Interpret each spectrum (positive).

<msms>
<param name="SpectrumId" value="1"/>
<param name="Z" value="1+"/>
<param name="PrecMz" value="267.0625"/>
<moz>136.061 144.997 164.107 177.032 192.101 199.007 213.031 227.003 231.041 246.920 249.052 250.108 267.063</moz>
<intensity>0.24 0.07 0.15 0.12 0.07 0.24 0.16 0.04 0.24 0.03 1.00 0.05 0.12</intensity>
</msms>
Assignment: Ion formula C11H16KO5+; adduct and structure open. This ion alone may not settle the call. Retention 22 s.
Peak formulas, by exact mass: 177.032 C8H10KO2+ | 213.031 C11H10KO2+ | 231.041 C11H12KO3+ | 249.052 C11H14KO4+ | 267.063 C11H16KO5+ precursor

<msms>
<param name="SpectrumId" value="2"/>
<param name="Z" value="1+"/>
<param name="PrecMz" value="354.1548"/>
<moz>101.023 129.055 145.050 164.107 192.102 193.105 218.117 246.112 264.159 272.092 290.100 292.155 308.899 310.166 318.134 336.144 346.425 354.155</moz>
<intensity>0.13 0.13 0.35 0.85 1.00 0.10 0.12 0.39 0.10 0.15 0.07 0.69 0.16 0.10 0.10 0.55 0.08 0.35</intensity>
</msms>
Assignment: C17H24NO7+; most likely C17H23NO7 as [M+H]+. No structure assigned. Retention 39 s.
Peak formulas, by exact mass: 101.023 C4H5O3+ | 129.055 C6H9O3+ | 145.050 C6H9O4+ | 164.107 C10H14NO+ | 192.102 C11H14NO2+ | 218.117 C13H16NO2+ | 246.112 C14H16NO3+ | 264.159 C15H22NO3+ | 272.092 C15H14NO4+ | 290.100 C15H16NO5+ | 292.155 C16H22NO4+ | 310.166 C16H24NO5+ | 318.134 C17H20NO5+ | 336.144 C17H22NO6+ | 354.155 C17H24NO7+ precursor

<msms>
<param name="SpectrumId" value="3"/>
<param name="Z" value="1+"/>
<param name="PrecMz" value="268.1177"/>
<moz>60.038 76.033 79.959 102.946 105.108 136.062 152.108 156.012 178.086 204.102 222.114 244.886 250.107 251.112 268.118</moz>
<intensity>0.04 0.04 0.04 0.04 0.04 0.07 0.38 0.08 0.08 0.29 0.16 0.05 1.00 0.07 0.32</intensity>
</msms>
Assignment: C13H18NO5+; most likely C13H17NO5 as [M+H]+. No structure assigned. Retention 53 s.
Peak formulas, by exact mass: 136.062 C4H10NO4+ | 152.108 C9H14NO+ | 178.086 C10H12NO2+ | 204.102 C12H14NO2+ | 222.114 C12H16NO3+ | 250.107 C13H16NO4+ | 268.118 C13H18NO5+ precursor

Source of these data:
MS platform: Q Exactive
Preparation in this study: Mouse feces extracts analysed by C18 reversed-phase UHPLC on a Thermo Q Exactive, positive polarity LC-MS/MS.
Sample metadata: run type: standard
Data set: SEED - Fpr1
Repository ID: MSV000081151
